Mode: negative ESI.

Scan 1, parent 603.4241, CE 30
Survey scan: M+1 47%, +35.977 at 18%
Intense (over 40%): 603.4236 [C36H59O7- (precursor)]
Moderate (10 to 40%): 235.1694 [C15H23O2-] 275.2005 [C18H27O2-] 291.1953 [C18H27O3-] 293.2110 [C18H29O3-] 309.2060 [C18H29O4-] 327.2165 [C18H31O5-]
Faint (up to 10%): 171.1021 [C9H15O3-] 529.2228 585.4136 [C36H57O6- (H2O lost)]
Which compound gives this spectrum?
Composition C36H59O7-; not identified further. Retention time: 4.8 min.

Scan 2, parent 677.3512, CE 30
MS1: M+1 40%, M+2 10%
Intense (over 40%): 113.0240 [C5H5O3-] 193.0345 [C6H9O7-]
Moderate (10 to 40%): 72.9928 [C2HO3-] 85.0292 89.0241 [C3H5O3-] 101.0240 [C4H5O3-] 103.0033 131.0345 [C5H7O4-] 194.0379
Faint (up to 10%): 195.0391
What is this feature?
Tentative: Medicagenic acid 3-O-b-D-glucuronide (C36H54O12, [M-H]-), CC1(C)CCC2(C(=O)O)CCC3(C)C(=CCC4C5(C)CC(O)C(OC6OC(C(=O)O)C(O)C(O)C6O)C(C)(C(=O)O)C5CCC43C)C2C1, or a close isomer. Belongs to Steroids and steroid derivatives. Retention time: 4.8 min.

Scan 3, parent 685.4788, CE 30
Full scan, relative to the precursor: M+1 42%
Intense (over 40%): 279.2317 [C18H31O2-]
Moderate (10 to 40%): 255.2318 [C16H31O2-] 280.2349 685.4792 [C38H70O8P- (precursor)]
Faint (up to 10%): 110.9848 [CH4O4P-] 167.0109 256.2352 281.2473 [C18H33O2-] 423.2500 [C20H40O7P-] 449.2656
Identity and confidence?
Ion C38H70O8P-, likely [M-H]- of C38H71O8P; structure open. Likely class: Glycerophospholipids. Retention time: 4.8 min.
Structure candidates for C38H71O8P [M-H]-, most likely first: CCCCCC=CCC=CCCCCCCCC(=O)OCC(COP(=O)(O)OC)OC(=O)CCCCCCCCCCCCCCC (in silico): 0.13; CCCCCCC=CCCCCCCCC(=O)OCC(COP(=O)(O)OC)OC(=O)CCCCCCCC=CCCCCCCCC: 0.11; CCCCCCCC=CCCCCCCCC(=O)OCC(COP(=O)(O)OC)OC(=O)CCCCCCCC=CCCCCCCC: 0.04; other: 0.72

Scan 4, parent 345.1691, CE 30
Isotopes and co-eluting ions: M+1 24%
Intense (over 40%): 345.1690 [C20H25O5- (precursor)]
Moderate (10 to 40%): 301.1796 [C19H25O3- (CO2 lost)] 327.1588 [C20H23O4- (H2O lost)]
Faint (up to 10%): 135.0446 [C8H7O2-] 180.0414 283.1695 [C19H23O2- (CH2O3 lost)] 302.1820 328.1622 330.0381
What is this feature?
Ion C20H25O5-, likely [M-H]- of C20H26O5; structure open. Retention time: 4.8 min.

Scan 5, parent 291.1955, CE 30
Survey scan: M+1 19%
Intense (over 40%): 291.1953 [C18H27O3- (precursor)]
Moderate (10 to 40%): 57.0343 [C3H5O-] 233.1536 [C15H21O2- (C3H6O lost)]
Faint (up to 10%): 59.0136 [C2H3O2-] 71.0500 [C4H7O-] 189.1644 [C14H21-] 234.1584 247.2057 [C17H27O- (CO2 lost)] 263.2015 [C17H27O2- (CO lost)] 273.1847 [C18H25O2- (H2O lost)]
What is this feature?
Composition C18H27O3-; not identified further. Likely class: Fatty Acyls. Retention time: 4.8 min.

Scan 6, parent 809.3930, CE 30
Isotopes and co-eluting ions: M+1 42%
Intense (over 40%): 809.4032
Moderate (10 to 40%): 113.0240 [C5H5O3-] 131.0344 [C5H7O4-] 175.0240 [C6H7O6-] 325.0761 [C11H17O11-]
Faint (up to 10%): 85.0292 [C4H5O2-] 87.0085 [C3H3O3-] 101.0241 [C4H5O3-] 157.0136 [C6H5O5-] 439.3196 [C29H43O3-]
What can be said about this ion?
Ion C41H61O16-, likely [M-H]- of C41H62O16; structure open. Retention time: 4.8 min.

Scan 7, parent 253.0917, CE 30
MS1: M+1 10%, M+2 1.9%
Intense (over 40%): 59.0136 [C2H3O2-] 103.0032 [C3H3O4-] 121.0290 [C7H5O2-]
Moderate (10 to 40%): 87.0084 [C3H3O3-] 130.9980 [C4H3O5-]
Faint (up to 10%): 96.9597 122.0326 161.0452 193.0707 209.1534
Which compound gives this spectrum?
Composition C9H17O8-; not identified further. Retention time: 4.6 min.
Structure candidates for C7H14O6 [M+CH3COO]-, most likely first: Quebrachitol, COC1C(O)C(O)C(O)C(O)C1O: 0.10; Methyl beta-galactoside, COC1OC(CO)C(O)C(O)C1O: 0.04; other: 0.86

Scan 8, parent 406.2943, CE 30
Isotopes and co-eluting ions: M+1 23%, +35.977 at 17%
Intense (over 40%): 130.0868 [C6H12NO2-] 406.2948 [C24H40NO4- (precursor)]
Faint (up to 10%): 61.9881 80.9648 96.9597 101.0239 113.0967 128.1076 131.0904 362.3056
What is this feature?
Ion C24H40NO4-, likely [M-H]- of C24H41NO4; structure open. Likely class: Carboxylic acids and derivatives. Retention time: 4.8 min.

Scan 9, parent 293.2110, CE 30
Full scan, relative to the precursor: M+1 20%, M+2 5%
Intense (over 40%): 59.0136 [C2H3O2-] 293.2109 [C18H29O3- (precursor)]
Moderate (10 to 40%): 235.1693 [C15H23O2- (C3H6O lost)] 275.2004 [C18H27O2- (H2O lost)]
Faint (up to 10%): 121.1017 171.1022 [C9H15O3-] 185.1175 221.1539 236.1044 276.2034
What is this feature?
Composition C18H29O3-; not identified further. Retention time: 4.8 min.

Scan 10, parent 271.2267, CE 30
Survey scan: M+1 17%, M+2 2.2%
Intense (over 40%): 225.2214 [C15H29O- (CH2O2 lost)] 271.2266 [C16H31O3- (precursor)]
Faint (up to 10%): 169.1592 223.2065 226.2248 253.2160 269.2116
Identity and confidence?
Composition C16H31O3-; not identified further. Likely class: Fatty Acyls. Retention time: 4.7 min.

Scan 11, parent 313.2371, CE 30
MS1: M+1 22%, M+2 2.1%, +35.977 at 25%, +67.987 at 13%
Intense (over 40%): 313.2367 [C18H33O4- (precursor)]
Moderate (10 to 40%): 59.0136 [C2H3O2-] 251.2370 [C17H31O- (CH2O3 lost)] 271.2268 [C16H31O3- (C2H2O lost)] 295.2267 [C18H31O3- (H2O lost)]
Faint (up to 10%): 75.0083 [C2H3O3-] 253.2162 [C16H29O2- (C2H4O2 lost)] 267.2318 [C17H31O2- (CH2O2 lost)] 272.2309 296.2307
Identity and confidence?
Composition C18H33O4-; not identified further. Retention time: 4.8 min.

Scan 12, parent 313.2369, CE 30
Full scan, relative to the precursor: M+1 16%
Intense (over 40%): 313.2370 [C18H33O4- (precursor)]
Faint (up to 10%): 75.0085 [C2H3O3-] 141.0915 [C8H13O2-] 155.1073 [C9H15O2-] 157.1227 [C9H17O2-] 167.1440 [C11H19O-] 265.2160 [C17H29O2- (CH4O2 lost)] 267.2321 [C17H31O2- (CH2O2 lost)] 268.2343 295.2275 [C18H31O3- (H2O lost)]
Best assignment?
Composition C18H33O4-; not identified further. Likely class: Fatty Acyls. Retention time: 4.7 min.

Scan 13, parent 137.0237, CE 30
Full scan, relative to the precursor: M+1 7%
Intense (over 40%): 93.0342 [C6H5O- (CO2 lost)] 137.0238 [C7H5O3- (precursor)]
Faint (up to 10%): 92.0503 94.0296 94.0376
Identity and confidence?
Ion C7H5O3-, likely [M-H]- of C7H6O3; structure open. Retention time: 4.8 min.
Structure candidates for C7H6O3 [M-H]-, most likely first: 4-Hydroxybenzoic acid, O=C(O)c1ccc(O)cc1: 0.24; Salicylic acid, O=C(O)c1ccccc1O: 0.15; 3-oxocyclohexa-1,4-diene-1-carboxylic acid, O=C1C=CCC(C(=O)O)=C1: 0.03; other: 0.58

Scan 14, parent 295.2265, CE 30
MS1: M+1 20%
Intense (over 40%): 295.2265 [C18H31O3- (precursor)]
Moderate (10 to 40%): 277.2162 [C18H29O2- (H2O lost)]
Faint (up to 10%): 59.0135 [C2H3O2-] 155.1437 [C10H19O-] 171.1020 [C9H15O3-] 183.1378 [C11H19O2-] 185.1173 [C10H17O3-] 195.1382 [C12H19O2-] 251.2364 [C17H31O- (CO2 lost)] 278.2196
What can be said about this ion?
Composition C18H31O3-; not identified further. Likely class: Fatty Acyls. Retention time: 4.8 min.

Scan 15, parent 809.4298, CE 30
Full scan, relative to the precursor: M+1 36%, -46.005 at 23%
Intense (over 40%): 809.4276 [C42H65O15- (precursor)]
Faint (up to 10%): 85.0292 [C4H5O2-] 89.0241 [C3H5O3-] 89.9386 99.0084 [C4H3O3-] 101.0240 [C4H5O3-] 113.0240 [C5H5O3-] 471.3453 [C30H47O4-] 585.3774 [C35H53O7-] 629.3665 [C36H53O9-]
Best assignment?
Composition C42H65O15-; not identified further. Retention time: 4.7 min.

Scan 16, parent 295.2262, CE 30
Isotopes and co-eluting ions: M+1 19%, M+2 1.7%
Intense (over 40%): 295.2262 [C18H31O3- (precursor)]
Moderate (10 to 40%): 171.1019 [C9H15O3-] 277.2161 [C18H29O2- (H2O lost)]
Faint (up to 10%): 59.0138 123.1174 [C9H15-] 172.1052 183.1017 185.1177 [C10H17O3-] 195.1382 [C12H19O2-] 278.2195
What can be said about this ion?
Composition C18H31O3-; not identified further. Likely class: Fatty Acyls. Retention time: 4.7 min.

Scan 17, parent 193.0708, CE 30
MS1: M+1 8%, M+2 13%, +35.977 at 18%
Intense (over 40%): 73.0292 [C3H5O2-] 101.0240 [C4H5O3- (C3H8O3 lost)] 161.0449 [C6H9O5- (CH4O lost)] 193.0708 [C7H13O6- (precursor)]
Moderate (10 to 40%): 59.0136 [C2H3O2-] 71.0136 [C3H3O2-] 85.0292 [C4H5O2-] 87.0084 [C3H3O3-] 99.0084 [C4H3O3- (C3H10O3 lost)] 125.0239 [C6H5O3- (CH8O3 lost)]
What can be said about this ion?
Formula C7H14O6, ion [M-H]-. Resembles Quebrachitol (C1(OC)C(O)C(O)C(O)C(O)C1O) but not peak for peak; possibly an isomer. Regioisomers cannot be ruled out by MS2. Belongs to Organic oxygen compounds / Organooxygen compounds. Retention time: 4.7 min.

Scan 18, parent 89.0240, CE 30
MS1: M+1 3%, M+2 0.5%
Intense (over 40%): 89.0241 [C3H5O3- (precursor)]
Moderate (10 to 40%): 43.0188 [C2H3O- (CH2O2 lost)]
Faint (up to 10%): 41.0032 [C2HO- (CH4O2 lost)] 60.9929 [CHO3- (C2H4 lost)] 71.0135 [C3H3O2- (H2O lost)] 87.0083
Which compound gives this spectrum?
Composition C3H5O3-; not identified further. Possibly formed in the source. Retention time: 4.8 min.

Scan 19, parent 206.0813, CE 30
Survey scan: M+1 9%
Intense (over 40%): 164.0710 [C9H10NO2- (C2H2O lost)] 206.0813 [C11H12NO3- (precursor)]
Moderate (10 to 40%): 58.0296 [C2H4NO-] 70.0296 [C3H4NO-] 91.0549 [C7H7- (*Cc1ccccc1)] 147.0445 [C9H7O2- (*C(Cc1ccccc1)C(=O)O)] 164.8946
Faint (up to 10%): 162.8927 165.0746 174.8604
Identity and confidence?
[M-H]- of N-acetylphenylalanine (C11H13NO3); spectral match. CC(=O)NC(Cc1ccccc1)C(=O)O. Class: Carboxylic acids and derivatives. Retention time: 4.8 min.

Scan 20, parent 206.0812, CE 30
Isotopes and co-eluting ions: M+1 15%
Intense (over 40%): 164.0710 [C9H10NO2- (C2H2O lost)] 206.0813 [C11H12NO3- (precursor)]
Moderate (10 to 40%): 58.0296 [C2H4NO-] 70.0295 [C3H4NO-] 91.0550 [C7H7- (*Cc1ccccc1)] 147.0445 [C9H7O2- (*C(Cc1ccccc1)C(=O)O)] 164.8950
Faint (up to 10%): 162.8927 165.0745 174.8600
Best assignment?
N-acetylphenylalanine, C11H13NO3, [M-H]-, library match (level 2). SMILES CC(=O)NC(Cc1ccccc1)C(=O)O. Class: Carboxylic acids and derivatives. Retention time: 4.7 min.

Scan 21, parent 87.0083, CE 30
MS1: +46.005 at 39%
Intense (over 40%): 87.0085 [C3H3O3- (precursor)]
Faint (up to 10%): 41.0032 [C2HO- (CH2O2 lost)] 41.9984 43.0188 [C2H3O- (CO2 lost)] 44.0141 59.0136 [C2H3O2- (CO lost)]
Annotation?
Composition C3H3O3-; not identified further. Retention time: 4.7 min.

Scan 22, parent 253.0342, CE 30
Intense (over 40%): 59.0136 [C2H3O2-] 87.0084 [C3H3O3-] 103.0033 [C3H3O4-] 121.0290 [C7H5O2-]
Moderate (10 to 40%): 130.9980 [C4H3O5-] 177.0914 221.0811
Faint (up to 10%): 120.9596 193.0708 235.0974
What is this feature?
Composition C11H9O7-; not identified further. Likely class: Benzene and substituted derivatives. Retention time: 4.8 min.

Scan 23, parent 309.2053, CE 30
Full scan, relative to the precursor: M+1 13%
Intense (over 40%): 309.2060 [C18H29O4- (precursor)]
Moderate (10 to 40%): 291.1953 [C18H27O3- (H2O lost)] 291.2327
Faint (up to 10%): 171.1017 [C9H15O3-] 195.1376 [C12H19O2-] 197.1173 [C11H17O3-] 221.1540 [C14H21O2- (C4H8O2 lost)] 251.1642 [C15H23O3- (C3H6O lost)] 263.2007 [C17H27O2- (CH2O2 lost)] 292.1986
Best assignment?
Composition C18H29O4-; not identified further. Retention time: 4.7 min.

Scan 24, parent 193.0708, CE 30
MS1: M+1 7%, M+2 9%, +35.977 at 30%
Intense (over 40%): 101.0240 [C4H5O3- (C3H8O3 lost)] 161.0448 [C6H9O5- (CH4O lost)] 193.0707 [C7H13O6- (precursor)]
Moderate (10 to 40%): 59.0136 [C2H3O2-] 71.0136 [C3H3O2-] 73.0292 [C3H5O2-] 85.0291 [C4H5O2-] 87.0084 [C3H3O3-] 97.0291 [C5H5O2- (C2H8O4 lost)] 99.0083 [C4H3O3- (C3H10O3 lost)]
Identity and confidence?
Level 3: C7H14O6 | [M-H]- | Quebrachitol or isomer | COC1C(O)C(O)C(O)C(O)C1O. Class: Organic oxygen compounds / Organooxygen compounds. Retention time: 4.8 min.

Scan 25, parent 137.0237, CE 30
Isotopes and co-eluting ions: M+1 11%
Intense (over 40%): 93.0342 [C6H5O- (CO2 lost)] 137.0238 [C7H5O3- (precursor)]
Faint (up to 10%): 92.0505 94.0295 94.0376
What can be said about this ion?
Ion C7H5O3-, likely [M-H]- of C7H6O3; structure open. Retention time: 4.7 min.
Structure candidates for C7H6O3 [M-H]-, most likely first: 4-Hydroxybenzoic acid, O=C(O)c1ccc(O)cc1: 0.24; Salicylic acid, O=C(O)c1ccccc1O: 0.15; 3-oxocyclohexa-1,4-diene-1-carboxylic acid, O=C1C=CCC(C(=O)O)=C1: 0.03; other: 0.58

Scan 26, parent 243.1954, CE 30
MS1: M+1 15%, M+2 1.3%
Intense (over 40%): 59.0136 [C2H3O2-]
Moderate (10 to 40%): 243.1955 [C14H27O3- (precursor)]
Faint (up to 10%): 60.0169 197.1902 199.0755 225.0551
Which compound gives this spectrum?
Composition C14H27O3-; not identified further. Likely class: Fatty Acyls. Retention time: 4.8 min.

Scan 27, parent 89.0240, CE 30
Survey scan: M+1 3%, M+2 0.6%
Intense (over 40%): 89.0240 [C3H5O3- (precursor)]
Moderate (10 to 40%): 43.0188 [C2H3O- (CH2O2 lost)]
Faint (up to 10%): 41.0031 [C2HO- (CH4O2 lost)] 60.9928 [CHO3- (C2H4 lost)] 71.0134 [C3H3O2- (H2O lost)] 87.0084
What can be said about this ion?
Composition C3H5O3-; not identified further. Retention time: 4.7 min.

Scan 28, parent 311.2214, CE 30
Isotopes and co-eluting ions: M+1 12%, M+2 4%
Intense (over 40%): 311.2215 [C18H31O4- (precursor)]
Moderate (10 to 40%): 265.2162 [C17H29O2- (CH2O2 lost)]
Faint (up to 10%): 59.0136 [C2H3O2-] 155.1072 [C9H15O2-] 171.1024 [C9H15O3-] 185.1175 [C10H17O3-] 266.2198 267.1956 [C16H27O3- (C2H4O lost)] 292.1984 293.2109 [C18H29O3- (H2O lost)]
Best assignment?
Composition C18H31O4-; not identified further. Retention time: 4.7 min.

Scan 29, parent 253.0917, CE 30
Intense (over 40%): 59.0136 [C2H3O2-] 87.0084 [C3H3O3-] 103.0032 [C3H3O4-] 121.0290 [C7H5O2-]
Moderate (10 to 40%): 130.9980 [C4H3O5-] 177.0912 221.0808
Faint (up to 10%): 122.0322 203.0703 235.0963
Annotation?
Composition C9H17O8-; not identified further. Retention time: 4.8 min.
Structure candidates for C7H14O6 [M+CH3COO]-, most likely first: Quebrachitol, COC1C(O)C(O)C(O)C(O)C1O: 0.10; Methyl beta-galactoside, COC1OC(CO)C(O)C(O)C1O: 0.04; other: 0.86

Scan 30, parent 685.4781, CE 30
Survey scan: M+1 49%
Intense (over 40%): 279.2317 [C18H31O2-]
Moderate (10 to 40%): 255.2319 [C16H31O2-] 280.2351 685.4794 [C38H70O8P- (precursor)]
Faint (up to 10%): 110.9848 [CH4O4P-] 167.0109 256.2353 281.2475 [C18H33O2-] 423.2498 449.2654
What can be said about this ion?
Ion C38H70O8P-, likely [M-H]- of C38H71O8P; structure open. Likely class: Glycerophospholipids. Retention time: 4.7 min.
Structure candidates for C38H71O8P [M-H]-, most likely first: CCCCCC=CCC=CCCCCCCCC(=O)OCC(COP(=O)(O)OC)OC(=O)CCCCCCCCCCCCCCC (in silico): 0.13; CCCCCCC=CCCCCCCCC(=O)OCC(COP(=O)(O)OC)OC(=O)CCCCCCCC=CCCCCCCCC: 0.11; CCCCCCCC=CCCCCCCCC(=O)OCC(COP(=O)(O)OC)OC(=O)CCCCCCCC=CCCCCCCC: 0.04; other: 0.72

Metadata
Species: Medicago sativa (alfalfa silage)
MS platform: Thermo Orbitrap Exploris 120
Preparation in this study: Freeze-dried silage extracted with methanol:acetonitrile:water (2:2:1) with internal standards, sonicated. Kinetex C18 UPLC, Orbitrap Exploris 120, positive and negative ESI, data-dependent MS/MS.
Material: alfalfa silage
Method: negative mode
Treatment: no inoculation (water spray control)
Sample: factor: No inoculation; sample source: CK Silage
Project: Silage-derived flavonoids reprogram rumen microbiota to improve milk fat synthesis via rumen-mammary gland axis
